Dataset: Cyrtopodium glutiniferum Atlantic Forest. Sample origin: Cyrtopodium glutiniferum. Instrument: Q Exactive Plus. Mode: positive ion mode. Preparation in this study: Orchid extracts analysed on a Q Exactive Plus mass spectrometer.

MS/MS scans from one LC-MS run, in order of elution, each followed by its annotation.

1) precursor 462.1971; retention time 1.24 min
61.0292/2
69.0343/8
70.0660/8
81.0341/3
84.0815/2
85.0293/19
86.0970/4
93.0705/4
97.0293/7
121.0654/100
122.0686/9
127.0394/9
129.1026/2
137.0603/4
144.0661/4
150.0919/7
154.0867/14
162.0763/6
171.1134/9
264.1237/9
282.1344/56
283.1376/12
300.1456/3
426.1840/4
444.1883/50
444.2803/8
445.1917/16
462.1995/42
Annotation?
Peaks explained: 444.1883 C20H30NO10+, 282.1344 C14H20NO5+, 154.0867 C8H12NO2+, 127.0394 C6H7O3+, 121.0654 C8H9O+, 85.0293 C4H5O2+. Ion formula C20H32NO11+; adduct and structure open. Confidence 1.00.

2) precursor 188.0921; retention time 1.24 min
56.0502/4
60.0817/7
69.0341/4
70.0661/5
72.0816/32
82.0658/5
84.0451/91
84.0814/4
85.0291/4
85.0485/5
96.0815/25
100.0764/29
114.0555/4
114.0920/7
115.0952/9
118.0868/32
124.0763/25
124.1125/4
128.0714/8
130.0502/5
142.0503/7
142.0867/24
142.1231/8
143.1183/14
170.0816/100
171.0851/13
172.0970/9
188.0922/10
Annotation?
Ion formula C8H14NO4+; adduct and structure open. Class: Carboxylic acids and derivatives. Confidence 0.98.

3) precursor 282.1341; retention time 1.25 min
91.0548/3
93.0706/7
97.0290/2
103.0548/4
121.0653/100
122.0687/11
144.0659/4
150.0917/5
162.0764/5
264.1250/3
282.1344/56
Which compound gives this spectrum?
Fragment formulas: 162.0764 C6H12NO4+, 150.0917 C9H12NO+, 121.0653 C8H9O+, 93.0706 C7H9+. Ion formula C14H20NO5+; adduct and structure open. Confidence 1.00.

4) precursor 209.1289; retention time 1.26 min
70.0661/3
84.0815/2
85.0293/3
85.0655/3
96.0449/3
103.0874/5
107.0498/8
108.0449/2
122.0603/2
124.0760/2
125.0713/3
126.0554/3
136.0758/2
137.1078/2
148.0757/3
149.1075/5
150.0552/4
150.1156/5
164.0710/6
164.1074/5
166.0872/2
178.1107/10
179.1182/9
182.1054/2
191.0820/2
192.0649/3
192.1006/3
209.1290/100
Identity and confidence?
Fragment formulas: 179.1182 C10H15N2O+, 164.0710 C9H10NO2+, 107.0498 C7H7O+. Ion formula C11H17N2O2+; adduct and structure open. Confidence 0.91.

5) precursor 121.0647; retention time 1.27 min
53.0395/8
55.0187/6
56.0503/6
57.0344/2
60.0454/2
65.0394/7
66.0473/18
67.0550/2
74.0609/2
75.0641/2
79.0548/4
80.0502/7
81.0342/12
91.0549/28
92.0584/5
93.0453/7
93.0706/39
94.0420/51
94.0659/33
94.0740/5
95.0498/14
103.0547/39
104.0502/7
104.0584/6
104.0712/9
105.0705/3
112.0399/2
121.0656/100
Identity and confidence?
Assigned ions: 103.0547 C8H7+, 93.0706 C7H9+, 91.0549 C7H7+. Ion formula C8H9O+; adduct and structure open. Confidence 1.00.

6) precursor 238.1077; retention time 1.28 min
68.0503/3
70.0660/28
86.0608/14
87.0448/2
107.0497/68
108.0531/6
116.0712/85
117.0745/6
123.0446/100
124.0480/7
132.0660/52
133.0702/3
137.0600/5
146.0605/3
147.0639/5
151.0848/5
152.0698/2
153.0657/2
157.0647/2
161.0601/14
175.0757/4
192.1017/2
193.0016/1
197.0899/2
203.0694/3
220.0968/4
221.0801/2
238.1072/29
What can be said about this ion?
Ion formula C12H16NO4+; adduct and structure open. Confidence 0.98.

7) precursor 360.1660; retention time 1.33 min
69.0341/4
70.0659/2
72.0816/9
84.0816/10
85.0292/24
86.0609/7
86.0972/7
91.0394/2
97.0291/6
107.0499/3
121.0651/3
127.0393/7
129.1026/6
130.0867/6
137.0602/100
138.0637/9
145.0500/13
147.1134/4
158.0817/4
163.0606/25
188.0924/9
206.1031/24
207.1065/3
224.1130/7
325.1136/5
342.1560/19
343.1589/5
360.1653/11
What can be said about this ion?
Ion formula C16H26NO8+; adduct and structure open. Confidence 0.99.

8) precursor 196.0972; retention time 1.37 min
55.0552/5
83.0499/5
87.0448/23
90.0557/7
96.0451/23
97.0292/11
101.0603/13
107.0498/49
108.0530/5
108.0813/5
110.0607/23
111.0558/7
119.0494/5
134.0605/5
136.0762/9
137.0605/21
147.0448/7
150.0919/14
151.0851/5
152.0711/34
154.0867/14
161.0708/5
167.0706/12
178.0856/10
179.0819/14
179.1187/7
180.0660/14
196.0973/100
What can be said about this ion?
Fragments: 152.0711 C8H10NO2+, 107.0498 C7H7O+, 96.0451 C5H6NO+. C10H14NO3+; most likely C10H13NO3 as [M+H]+. No structure assigned. Confidence 0.81.

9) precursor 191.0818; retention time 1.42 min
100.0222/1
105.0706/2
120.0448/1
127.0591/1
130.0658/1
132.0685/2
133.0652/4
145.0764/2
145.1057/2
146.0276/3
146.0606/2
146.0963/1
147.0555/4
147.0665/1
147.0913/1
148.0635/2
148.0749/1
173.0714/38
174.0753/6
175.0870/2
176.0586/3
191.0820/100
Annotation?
Peaks explained: 173.0714 C10H9N2O+, 147.0555 C8H7N2O+. Ion formula C10H11N2O2+; adduct and structure open. Confidence 1.00.
Structure candidates for C10H10N2O2 [M+H]+, most likely first: Procodazole, O=C(O)CCc1nc2ccccc2[nH]1, p=0.34 | something else, p=0.66

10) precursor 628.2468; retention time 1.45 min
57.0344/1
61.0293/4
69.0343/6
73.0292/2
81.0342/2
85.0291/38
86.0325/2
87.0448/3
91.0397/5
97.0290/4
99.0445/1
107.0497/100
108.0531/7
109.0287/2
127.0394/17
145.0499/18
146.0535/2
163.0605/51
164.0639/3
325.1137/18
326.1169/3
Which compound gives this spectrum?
C25H42NO17+; most likely C25H38O17 as [M+NH4]+. No structure assigned. Confidence 1.00.

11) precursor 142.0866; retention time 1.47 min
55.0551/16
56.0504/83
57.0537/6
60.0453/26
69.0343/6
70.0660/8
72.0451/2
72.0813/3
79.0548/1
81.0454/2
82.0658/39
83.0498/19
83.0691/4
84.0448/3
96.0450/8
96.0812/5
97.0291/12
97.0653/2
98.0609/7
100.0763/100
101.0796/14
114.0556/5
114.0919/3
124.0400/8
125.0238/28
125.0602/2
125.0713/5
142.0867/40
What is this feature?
Ion formula C7H12NO2+; adduct and structure open. Confidence 1.00.

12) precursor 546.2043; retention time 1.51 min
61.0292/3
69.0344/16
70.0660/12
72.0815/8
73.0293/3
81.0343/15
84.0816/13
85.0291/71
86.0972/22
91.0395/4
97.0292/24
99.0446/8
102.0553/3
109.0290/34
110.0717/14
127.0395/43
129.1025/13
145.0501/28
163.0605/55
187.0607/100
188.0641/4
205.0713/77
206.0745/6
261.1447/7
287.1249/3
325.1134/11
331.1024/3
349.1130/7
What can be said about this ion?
Ion formula C20H36NO16+; adduct and structure open. Confidence 0.99.

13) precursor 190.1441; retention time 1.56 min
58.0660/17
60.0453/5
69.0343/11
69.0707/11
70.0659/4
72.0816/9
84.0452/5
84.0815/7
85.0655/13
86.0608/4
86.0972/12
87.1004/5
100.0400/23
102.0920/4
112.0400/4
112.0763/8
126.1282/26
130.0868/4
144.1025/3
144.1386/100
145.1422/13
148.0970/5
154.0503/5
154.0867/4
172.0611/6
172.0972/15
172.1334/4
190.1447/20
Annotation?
C9H20NO3+; most likely C9H19NO3 as [M+H]+. No structure assigned. Class: Carboxylic acids and derivatives. Confidence 0.97.
Structure candidates for C9H19NO3 [M+H]+, most likely first: CCC(C)C(NC(C)CO)C(=O)O, p=0.10 | something else, p=0.90

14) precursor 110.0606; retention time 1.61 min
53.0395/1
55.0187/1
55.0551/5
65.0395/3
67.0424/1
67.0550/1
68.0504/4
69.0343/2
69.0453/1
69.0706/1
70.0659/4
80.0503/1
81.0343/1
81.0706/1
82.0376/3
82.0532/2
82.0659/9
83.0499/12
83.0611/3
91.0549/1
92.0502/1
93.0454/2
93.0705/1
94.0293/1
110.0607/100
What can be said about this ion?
Peaks explained: 83.0499 C5H7O+, 82.0659 C5H8N+, 55.0551 C4H7+. Ion formula C6H8NO+; adduct and structure open. Confidence 0.95.

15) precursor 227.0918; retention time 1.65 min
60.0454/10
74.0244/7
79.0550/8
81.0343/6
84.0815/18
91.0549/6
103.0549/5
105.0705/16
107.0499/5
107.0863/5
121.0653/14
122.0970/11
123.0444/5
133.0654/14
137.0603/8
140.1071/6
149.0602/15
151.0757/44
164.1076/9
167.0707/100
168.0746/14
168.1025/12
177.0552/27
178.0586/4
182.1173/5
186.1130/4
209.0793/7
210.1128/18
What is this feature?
Level 4: C11H14O5 | [M+H]+.

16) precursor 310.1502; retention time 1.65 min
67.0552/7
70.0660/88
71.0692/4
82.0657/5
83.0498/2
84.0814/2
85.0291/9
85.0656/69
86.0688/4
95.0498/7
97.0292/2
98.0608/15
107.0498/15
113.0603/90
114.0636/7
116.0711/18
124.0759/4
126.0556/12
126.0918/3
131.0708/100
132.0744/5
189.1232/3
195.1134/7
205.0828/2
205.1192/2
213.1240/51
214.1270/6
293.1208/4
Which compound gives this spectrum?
Assigned ions: 131.0708 C6H11O3+, 113.0603 C6H9O2+, 107.0498 C7H7O+, 85.0656 C5H9O+. Ion formula C12H24NO8+; adduct and structure open. Confidence 0.94.

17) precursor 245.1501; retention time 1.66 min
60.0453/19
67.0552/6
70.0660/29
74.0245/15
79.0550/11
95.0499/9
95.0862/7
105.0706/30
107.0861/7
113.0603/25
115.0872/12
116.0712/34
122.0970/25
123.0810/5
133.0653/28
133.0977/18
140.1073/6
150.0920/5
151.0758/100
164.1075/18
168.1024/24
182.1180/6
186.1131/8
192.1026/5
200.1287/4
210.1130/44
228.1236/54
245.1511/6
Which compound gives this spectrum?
Ion formula C11H21N2O4+; adduct and structure open. Confidence 0.99.

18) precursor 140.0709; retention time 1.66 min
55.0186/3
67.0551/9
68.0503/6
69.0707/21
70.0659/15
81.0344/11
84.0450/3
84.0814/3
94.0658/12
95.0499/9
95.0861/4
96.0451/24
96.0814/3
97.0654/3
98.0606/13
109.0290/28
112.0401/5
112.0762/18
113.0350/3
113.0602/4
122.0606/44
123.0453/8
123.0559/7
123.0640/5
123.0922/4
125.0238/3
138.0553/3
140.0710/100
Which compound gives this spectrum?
Ion formula C7H10NO2+; adduct and structure open. Confidence 0.97.

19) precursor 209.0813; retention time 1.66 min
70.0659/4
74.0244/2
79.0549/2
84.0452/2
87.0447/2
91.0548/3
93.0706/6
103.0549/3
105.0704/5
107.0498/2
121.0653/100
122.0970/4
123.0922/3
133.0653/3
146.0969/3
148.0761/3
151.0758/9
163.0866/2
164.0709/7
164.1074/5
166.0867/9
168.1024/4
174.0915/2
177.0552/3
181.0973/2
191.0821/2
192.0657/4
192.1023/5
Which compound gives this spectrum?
Ion formula C11H13O4+; adduct and structure open. Confidence 1.00.

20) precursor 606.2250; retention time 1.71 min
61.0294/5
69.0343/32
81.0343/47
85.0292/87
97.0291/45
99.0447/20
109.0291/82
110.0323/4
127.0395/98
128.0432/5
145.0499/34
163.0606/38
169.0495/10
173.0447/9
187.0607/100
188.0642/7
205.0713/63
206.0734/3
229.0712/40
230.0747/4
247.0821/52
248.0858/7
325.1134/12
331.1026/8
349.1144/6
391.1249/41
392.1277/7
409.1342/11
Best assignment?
C22H40NO18+; most likely C22H36O18 as [M+NH4]+. No structure assigned. Class: Organooxygen compounds. Confidence 0.98.

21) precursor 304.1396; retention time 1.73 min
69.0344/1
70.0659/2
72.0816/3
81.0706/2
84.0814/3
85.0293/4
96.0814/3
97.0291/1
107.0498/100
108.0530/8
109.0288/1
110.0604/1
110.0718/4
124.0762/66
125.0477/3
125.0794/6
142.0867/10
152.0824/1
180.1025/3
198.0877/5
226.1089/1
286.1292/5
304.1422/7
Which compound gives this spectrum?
Ion formula C13H22NO7+; adduct and structure open. Confidence 1.00.

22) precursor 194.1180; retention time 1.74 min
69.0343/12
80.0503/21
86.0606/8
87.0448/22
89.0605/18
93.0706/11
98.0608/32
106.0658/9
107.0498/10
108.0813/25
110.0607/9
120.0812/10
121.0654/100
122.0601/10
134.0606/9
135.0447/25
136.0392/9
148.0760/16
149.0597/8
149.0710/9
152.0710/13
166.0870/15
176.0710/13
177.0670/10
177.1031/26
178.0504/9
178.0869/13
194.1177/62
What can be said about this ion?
Main product ions: 121.0654 C8H9O+, 108.0813 C7H10N+, 98.0608 C5H8NO+. Ion formula C11H16NO2+; adduct and structure open. Confidence 1.00.
